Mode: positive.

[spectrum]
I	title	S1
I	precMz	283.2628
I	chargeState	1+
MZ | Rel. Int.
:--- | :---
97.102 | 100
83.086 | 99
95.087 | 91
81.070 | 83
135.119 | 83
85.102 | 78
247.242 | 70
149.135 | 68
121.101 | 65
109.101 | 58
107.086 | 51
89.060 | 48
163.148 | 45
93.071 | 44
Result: Ion formula C18H35O2+; adduct and structure open. tR 30 s.
Peak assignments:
- 81.070: C6H9+
- 83.086: C6H11+
- 85.102: C6H13+ (loss of C12H22O2)
- 93.071: C7H9+ (loss of C11H26O2)
- 95.087: C7H11+ (loss of C11H24O2)
- 97.102: C7H13+ (loss of C11H22O2)
- 107.086: C8H11+ (loss of C10H24O2)
- 109.101: C8H13+ (loss of C10H22O2)
- 121.101: C9H13+ (loss of C9H22O2)
- 135.119: C10H15+ (loss of C8H20O2)
- 247.242: C18H31+ (loss of 2 H2O)

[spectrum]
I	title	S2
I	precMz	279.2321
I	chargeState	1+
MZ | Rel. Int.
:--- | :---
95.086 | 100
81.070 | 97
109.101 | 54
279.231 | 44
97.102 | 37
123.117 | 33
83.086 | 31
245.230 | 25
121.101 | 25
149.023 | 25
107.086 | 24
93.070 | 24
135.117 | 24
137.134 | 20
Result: Ion formula C18H31O2+; adduct and structure open. Class: Fatty Acyls. tR 31 s.
Peak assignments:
- 81.070: C6H9+ (loss of C12H22O2)
- 83.086: C6H11+ (loss of C12H20O2)
- 93.070: C7H9+ (loss of C11H22O2)
- 95.086: C7H11+ (loss of C11H20O2)
- 97.102: C7H13+ (loss of C11H18O2)
- 107.086: C8H11+ (loss of C10H20O2)
- 109.101: C8H13+ (loss of C10H18O2)
- 121.101: C9H13+ (loss of C9H18O2)
- 123.117: C9H15+ (loss of C9H16O2)
- 135.117: C10H15+ (loss of C8H16O2)
- 137.134: C10H17+ (loss of C8H14O2)
- 279.231: C18H31O2+ precursor

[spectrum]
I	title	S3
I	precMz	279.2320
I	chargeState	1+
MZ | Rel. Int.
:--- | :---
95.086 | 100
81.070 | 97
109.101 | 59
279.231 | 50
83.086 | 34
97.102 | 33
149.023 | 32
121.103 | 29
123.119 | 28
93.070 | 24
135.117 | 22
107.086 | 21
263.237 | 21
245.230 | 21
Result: Ion formula C18H31O2+; adduct and structure open. Class: Fatty Acyls. tR 38 s.
Peak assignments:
- 81.070: C6H9+ (loss of C12H22O2)
- 83.086: C6H11+ (loss of C12H20O2)
- 93.070: C7H9+ (loss of C11H22O2)
- 95.086: C7H11+ (loss of C11H20O2)
- 97.102: C7H13+ (loss of C11H18O2)
- 107.086: C8H11+ (loss of C10H20O2)
- 109.101: C8H13+ (loss of C10H18O2)
- 121.103: C9H13+ (loss of C9H18O2)
- 135.117: C10H15+ (loss of C8H16O2)
- 279.231: C18H31O2+ precursor

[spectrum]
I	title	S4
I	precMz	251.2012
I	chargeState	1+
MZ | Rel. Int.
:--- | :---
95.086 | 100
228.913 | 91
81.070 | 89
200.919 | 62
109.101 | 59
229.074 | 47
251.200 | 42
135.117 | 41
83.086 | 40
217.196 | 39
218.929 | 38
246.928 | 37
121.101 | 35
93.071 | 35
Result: Ion formula C16H27O2+; adduct and structure open. tR 34 s.
Peak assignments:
- 81.070: C6H9+ (loss of C10H18O2)
- 83.086: C6H11+ (loss of C10H16O2)
- 93.071: C7H9+ (loss of C9H18O2)
- 95.086: C7H11+ (loss of C9H16O2)
- 109.101: C8H13+ (loss of C8H14O2)
- 121.101: C9H13+ (loss of C7H14O2)
- 135.117: C10H15+ (loss of C6H12O2)
- 251.200: C16H27O2+ precursor

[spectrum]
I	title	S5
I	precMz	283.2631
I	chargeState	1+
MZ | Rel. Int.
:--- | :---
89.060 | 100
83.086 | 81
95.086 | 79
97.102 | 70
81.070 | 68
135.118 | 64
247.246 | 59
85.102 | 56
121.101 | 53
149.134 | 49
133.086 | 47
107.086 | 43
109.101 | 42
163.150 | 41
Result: Ion formula C18H35O2+; adduct and structure open. tR 35 s.
Peak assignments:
- 81.070: C6H9+
- 83.086: C6H11+
- 85.102: C6H13+ (loss of C12H22O2)
- 95.086: C7H11+ (loss of C11H24O2)
- 97.102: C7H13+ (loss of C11H22O2)
- 107.086: C8H11+ (loss of C10H24O2)
- 109.101: C8H13+ (loss of C10H22O2)
- 121.101: C9H13+ (loss of C9H22O2)
- 135.118: C10H15+ (loss of C8H20O2)

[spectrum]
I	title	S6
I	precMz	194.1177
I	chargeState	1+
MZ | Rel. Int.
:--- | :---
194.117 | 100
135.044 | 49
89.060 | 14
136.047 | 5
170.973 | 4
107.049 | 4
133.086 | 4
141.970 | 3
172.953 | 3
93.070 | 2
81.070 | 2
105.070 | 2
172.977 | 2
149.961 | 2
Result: Ion formula C11H16NO2+; adduct and structure open. tR 36 s.
Peak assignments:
- 81.070: C6H9+ (loss of C5H7NO2)
- 93.070: C7H9+ (loss of C4H7NO2)
- 105.070: C8H9+ (loss of C3H7NO2)
- 107.049: C7H7O+ (loss of C4H9NO)
- 135.044: C8H7O2+ (loss of C3H9N)
- 194.117: C11H16NO2+ precursor

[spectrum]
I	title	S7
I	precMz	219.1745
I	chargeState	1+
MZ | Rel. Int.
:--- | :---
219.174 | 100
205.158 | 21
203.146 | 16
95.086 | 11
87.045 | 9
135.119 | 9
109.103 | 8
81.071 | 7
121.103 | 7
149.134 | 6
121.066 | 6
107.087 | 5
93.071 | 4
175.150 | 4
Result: Ion formula C15H23O+; adduct and structure open. tR 25 s.
Peak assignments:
- 81.071: C6H9+ (loss of C9H14O)
- 93.071: C7H9+ (loss of C8H14O)
- 95.086: C7H11+ (loss of C8H12O)
- 107.087: C8H11+ (loss of C7H12O)
- 109.103: C8H13+ (loss of C7H10O)
- 121.066: C8H9O+ (loss of C7H14)
- 121.103: C9H13+ (loss of C6H10O)
- 149.134: C11H17+ (loss of C4H6O)
- 175.150: C13H19+ (loss of C2H4O)
- 205.158: C14H21O+ (loss of CH2)
- 219.174: C15H23O+ precursor

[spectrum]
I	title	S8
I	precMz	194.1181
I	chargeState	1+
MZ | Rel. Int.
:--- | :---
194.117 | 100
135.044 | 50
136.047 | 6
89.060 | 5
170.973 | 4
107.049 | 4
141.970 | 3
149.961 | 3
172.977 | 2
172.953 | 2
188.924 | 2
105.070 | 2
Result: Ion formula C11H16NO2+; adduct and structure open. tR 30 s.
Peak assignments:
- 107.049: C7H7O+ (loss of C4H9NO)
- 135.044: C8H7O2+ (loss of C3H9N)
- 194.117: C11H16NO2+ precursor

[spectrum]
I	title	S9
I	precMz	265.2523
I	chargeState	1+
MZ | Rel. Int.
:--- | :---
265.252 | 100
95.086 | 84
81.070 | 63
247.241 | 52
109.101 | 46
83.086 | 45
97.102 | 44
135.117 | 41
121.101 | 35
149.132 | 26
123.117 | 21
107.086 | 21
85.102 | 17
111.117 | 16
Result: Ion formula C18H33O+; adduct and structure open. tR 20 s.
Peak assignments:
- 81.070: C6H9+ (loss of C12H24O)
- 83.086: C6H11+ (loss of C12H22O)
- 85.102: C6H13+ (loss of C12H20O)
- 95.086: C7H11+ (loss of C11H22O)
- 97.102: C7H13+ (loss of C11H20O)
- 107.086: C8H11+ (loss of C10H22O)
- 109.101: C8H13+ (loss of C10H20O)
- 111.117: C8H15+ (loss of C10H18O)
- 121.101: C9H13+ (loss of C9H20O)
- 123.117: C9H15+ (loss of C9H18O)
- 135.117: C10H15+ (loss of C8H18O)
- 149.132: C11H17+ (loss of C7H16O)
- 247.241: C18H31+ (loss of H2O)
- 265.252: C18H33O+ precursor

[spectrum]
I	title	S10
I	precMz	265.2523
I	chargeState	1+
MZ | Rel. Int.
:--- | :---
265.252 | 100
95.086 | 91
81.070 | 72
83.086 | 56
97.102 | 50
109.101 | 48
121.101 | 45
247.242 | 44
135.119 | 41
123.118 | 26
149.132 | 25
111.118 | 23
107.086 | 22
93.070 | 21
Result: Ion formula C18H33O+; adduct and structure open. Class: Fatty Acyls. tR 25 s.
Peak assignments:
- 81.070: C6H9+ (loss of C12H24O)
- 83.086: C6H11+ (loss of C12H22O)
- 93.070: C7H9+ (loss of C11H24O)
- 95.086: C7H11+ (loss of C11H22O)
- 97.102: C7H13+ (loss of C11H20O)
- 107.086: C8H11+ (loss of C10H22O)
- 109.101: C8H13+ (loss of C10H20O)
- 111.118: C8H15+ (loss of C10H18O)
- 121.101: C9H13+ (loss of C9H20O)
- 123.118: C9H15+ (loss of C9H18O)
- 149.132: C11H17+ (loss of C7H16O)
- 247.242: C18H31+ (loss of H2O)
- 265.252: C18H33O+ precursor

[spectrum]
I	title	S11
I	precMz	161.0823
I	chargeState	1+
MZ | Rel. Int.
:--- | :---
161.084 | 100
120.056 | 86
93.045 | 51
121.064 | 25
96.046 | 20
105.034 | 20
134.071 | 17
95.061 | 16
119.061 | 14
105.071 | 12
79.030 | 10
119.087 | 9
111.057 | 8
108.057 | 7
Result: Ion formula C8H9N4+; adduct and structure open. tR 27 s.
Peak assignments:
- 79.030: C4H3N2+ (loss of C4H6N2)
- 93.045: C5H5N2+ (loss of C3H4N2)
- 95.061: C5H7N2+ (loss of C3H2N2)
- 108.057: C5H6N3+ (loss of C3H3N)
- 119.061: C7H7N2+ (loss of CH2N2)
- 120.056: C6H6N3+ (loss of C2H3N)
- 134.071: C7H8N3+ (loss of HCN)
- 161.084: C8H9N4+ precursor

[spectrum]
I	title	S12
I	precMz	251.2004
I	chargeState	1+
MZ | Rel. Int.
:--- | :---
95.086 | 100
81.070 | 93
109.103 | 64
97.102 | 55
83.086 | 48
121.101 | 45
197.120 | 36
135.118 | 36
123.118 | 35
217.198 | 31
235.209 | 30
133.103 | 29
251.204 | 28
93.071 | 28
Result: Ion formula C16H27O2+; adduct and structure open. tR 23 s.
Peak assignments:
- 81.070: C6H9+ (loss of C10H18O2)
- 83.086: C6H11+ (loss of C10H16O2)
- 93.071: C7H9+ (loss of C9H18O2)
- 95.086: C7H11+ (loss of C9H16O2)
- 97.102: C7H13+ (loss of C9H14O2)
- 109.103: C8H13+ (loss of C8H14O2)
- 121.101: C9H13+ (loss of C7H14O2)
- 123.118: C9H15+ (loss of C7H12O2)
- 135.118: C10H15+ (loss of C6H12O2)
- 251.204: C16H27O2+ precursor

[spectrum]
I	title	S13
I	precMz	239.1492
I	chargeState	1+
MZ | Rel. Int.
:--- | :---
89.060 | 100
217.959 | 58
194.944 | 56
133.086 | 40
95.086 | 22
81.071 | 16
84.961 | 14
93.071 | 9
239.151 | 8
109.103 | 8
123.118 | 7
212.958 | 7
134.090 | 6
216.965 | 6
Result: Ion formula C10H23O6+; adduct and structure open. Class: Organooxygen compounds. Possibly formed in the source. tR 34 s.
Peak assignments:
- 81.071: C6H9+ (loss of C4H14O6)
- 89.060: C4H9O2+ (loss of C6H14O4)
- 93.071: C7H9+ (loss of C3H14O6)
- 95.086: C7H11+ (loss of C3H12O6)
- 109.103: C8H13+ (loss of C2H10O6)
- 123.118: C9H15+ (loss of CH8O6)
- 133.086: C6H13O3+ (loss of C4H10O3)
- 239.151: C10H23O6+ precursor

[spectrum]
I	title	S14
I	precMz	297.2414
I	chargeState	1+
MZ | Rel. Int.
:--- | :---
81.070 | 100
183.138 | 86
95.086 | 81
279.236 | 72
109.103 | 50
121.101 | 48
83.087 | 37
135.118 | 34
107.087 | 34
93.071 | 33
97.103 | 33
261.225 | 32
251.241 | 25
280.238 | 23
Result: Ion formula C18H33O3+; adduct and structure open. tR 26 s.
Peak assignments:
- 81.070: C6H9+
- 83.087: C6H11+
- 93.071: C7H9+
- 95.086: C7H11+
- 97.103: C7H13+
- 107.087: C8H11+ (loss of C10H22O3)
- 109.103: C8H13+ (loss of C10H20O3)
- 121.101: C9H13+ (loss of C9H20O3)
- 135.118: C10H15+ (loss of C8H18O3)
- 183.138: C11H19O2+ (loss of C7H14O)

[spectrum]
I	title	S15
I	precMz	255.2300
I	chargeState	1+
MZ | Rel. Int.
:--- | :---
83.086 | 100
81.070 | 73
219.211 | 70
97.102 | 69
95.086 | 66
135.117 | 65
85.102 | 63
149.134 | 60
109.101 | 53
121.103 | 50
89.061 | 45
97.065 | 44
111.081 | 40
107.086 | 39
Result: Ion formula C16H31O2+; adduct and structure open. tR 28 s.
Peak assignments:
- 81.070: C6H9+ (loss of C10H22O2)
- 83.086: C6H11+ (loss of C10H20O2)
- 85.102: C6H13+ (loss of C10H18O2)
- 95.086: C7H11+ (loss of C9H20O2)
- 97.065: C6H9O+ (loss of C10H22O)
- 97.102: C7H13+ (loss of C9H18O2)
- 107.086: C8H11+ (loss of C8H20O2)
- 109.101: C8H13+ (loss of C8H18O2)
- 111.081: C7H11O+ (loss of C9H20O)
- 121.103: C9H13+ (loss of C7H18O2)
- 135.117: C10H15+ (loss of C6H16O2)
- 219.211: C16H27+ (loss of 2 H2O)

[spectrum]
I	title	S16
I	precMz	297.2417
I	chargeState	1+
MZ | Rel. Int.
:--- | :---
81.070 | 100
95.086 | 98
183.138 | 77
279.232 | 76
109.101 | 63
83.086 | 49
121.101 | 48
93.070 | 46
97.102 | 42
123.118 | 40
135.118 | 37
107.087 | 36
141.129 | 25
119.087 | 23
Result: Ion formula C18H33O3+; adduct and structure open. tR 21 s.
Peak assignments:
- 81.070: C6H9+
- 83.086: C6H11+
- 93.070: C7H9+
- 95.086: C7H11+
- 97.102: C7H13+
- 107.087: C8H11+ (loss of C10H22O3)
- 109.101: C8H13+ (loss of C10H20O3)
- 119.087: C9H11+ (loss of C9H22O3)
- 121.101: C9H13+ (loss of C9H20O3)
- 123.118: C9H15+ (loss of C9H18O3)
- 135.118: C10H15+ (loss of C8H18O3)
- 183.138: C11H19O2+ (loss of C7H14O)
- 279.232: C18H31O2+ (loss of H2O)

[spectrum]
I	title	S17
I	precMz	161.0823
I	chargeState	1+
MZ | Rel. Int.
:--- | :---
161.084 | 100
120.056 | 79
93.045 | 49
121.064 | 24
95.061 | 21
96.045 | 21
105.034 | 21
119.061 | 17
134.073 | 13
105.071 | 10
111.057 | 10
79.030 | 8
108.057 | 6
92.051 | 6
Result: Ion formula C8H9N4+; adduct and structure open. tR 22 s.
Peak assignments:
- 79.030: C4H3N2+ (loss of C4H6N2)
- 92.051: C6H6N+ (loss of C2H3N3)
- 93.045: C5H5N2+ (loss of C3H4N2)
- 95.061: C5H7N2+ (loss of C3H2N2)
- 108.057: C5H6N3+ (loss of C3H3N)
- 119.061: C7H7N2+ (loss of CH2N2)
- 120.056: C6H6N3+ (loss of C2H3N)
- 134.073: C7H8N3+ (loss of HCN)
- 161.084: C8H9N4+ precursor

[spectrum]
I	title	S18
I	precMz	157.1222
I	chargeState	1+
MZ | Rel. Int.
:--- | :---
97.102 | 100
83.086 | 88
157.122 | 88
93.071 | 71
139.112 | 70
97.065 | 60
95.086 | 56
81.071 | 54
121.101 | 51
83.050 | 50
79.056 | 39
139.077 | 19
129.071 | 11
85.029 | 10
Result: Likely formula C9H16O2 ([M+H]+, ion C9H17O2+). tR 28 s.
Peak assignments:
- 79.056: C6H7+ (loss of C3H10O2)
- 81.071: C6H9+ (loss of C3H8O2)
- 83.050: C5H7O+ (loss of C4H10O)
- 83.086: C6H11+ (loss of C3H6O2)
- 85.029: C4H5O2+ (loss of C5H12)
- 93.071: C7H9+ (loss of C2H8O2)
- 95.086: C7H11+ (loss of C2H6O2)
- 97.065: C6H9O+ (loss of C3H8O)
- 97.102: C7H13+ (loss of C2H4O2)
- 121.101: C9H13+ (loss of 2 H2O)
- 139.112: C9H15O+ (loss of H2O)
- 157.122: C9H17O2+ precursor
Possible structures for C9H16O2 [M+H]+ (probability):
- Delta-nonalactone, CCCCC1CCCC(=O)O1, p=0.22
- -Nonanolactone, CCCCCC1CCC(=O)O1, p=0.05
- 4-Hydroxynonenal, CCCCCC(O)C=CC=O, p=0.04
- not listed, p=0.69

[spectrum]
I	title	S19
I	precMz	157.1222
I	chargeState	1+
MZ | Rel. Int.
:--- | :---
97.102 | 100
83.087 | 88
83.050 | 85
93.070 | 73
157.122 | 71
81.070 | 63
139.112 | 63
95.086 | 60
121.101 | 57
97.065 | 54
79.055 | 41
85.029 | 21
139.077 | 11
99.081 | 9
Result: Likely formula C9H16O2 ([M+H]+, ion C9H17O2+). tR 23 s.
Peak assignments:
- 79.055: C6H7+ (loss of C3H10O2)
- 81.070: C6H9+ (loss of C3H8O2)
- 83.050: C5H7O+ (loss of C4H10O)
- 83.087: C6H11+ (loss of C3H6O2)
- 85.029: C4H5O2+ (loss of C5H12)
- 93.070: C7H9+ (loss of C2H8O2)
- 95.086: C7H11+ (loss of C2H6O2)
- 97.065: C6H9O+ (loss of C3H8O)
- 97.102: C7H13+ (loss of C2H4O2)
- 99.081: C6H11O+ (loss of C3H6O)
- 121.101: C9H13+ (loss of 2 H2O)
- 139.112: C9H15O+ (loss of H2O)
- 157.122: C9H17O2+ precursor
Possible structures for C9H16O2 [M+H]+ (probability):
- Delta-nonalactone, CCCCC1CCCC(=O)O1, p=0.22
- -Nonanolactone, CCCCCC1CCC(=O)O1, p=0.05
- 4-Hydroxynonenal, CCCCCC(O)C=CC=O, p=0.04
- not listed, p=0.69

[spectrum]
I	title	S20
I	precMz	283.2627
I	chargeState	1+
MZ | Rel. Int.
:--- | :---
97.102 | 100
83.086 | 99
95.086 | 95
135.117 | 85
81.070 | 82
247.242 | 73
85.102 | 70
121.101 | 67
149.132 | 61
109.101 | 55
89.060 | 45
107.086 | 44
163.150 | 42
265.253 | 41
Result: Ion formula C18H35O2+; adduct and structure open. tR 24 s.
Peak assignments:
- 81.070: C6H9+
- 83.086: C6H11+
- 85.102: C6H13+ (loss of C12H22O2)
- 95.086: C7H11+ (loss of C11H24O2)
- 97.102: C7H13+ (loss of C11H22O2)
- 107.086: C8H11+ (loss of C10H24O2)
- 109.101: C8H13+ (loss of C10H22O2)
- 121.101: C9H13+ (loss of C9H22O2)
- 135.117: C10H15+ (loss of C8H20O2)
- 149.132: C11H17+ (loss of C7H18O2)
- 247.242: C18H31+ (loss of 2 H2O)
- 265.253: C18H33O+ (loss of H2O)

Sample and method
Acquired on: Q Exactive
This injection: run type: blank
Project: Swabs from Forensics Body Decomposition Project
Keywords: Corpse, Swab, Decomposition
Accession: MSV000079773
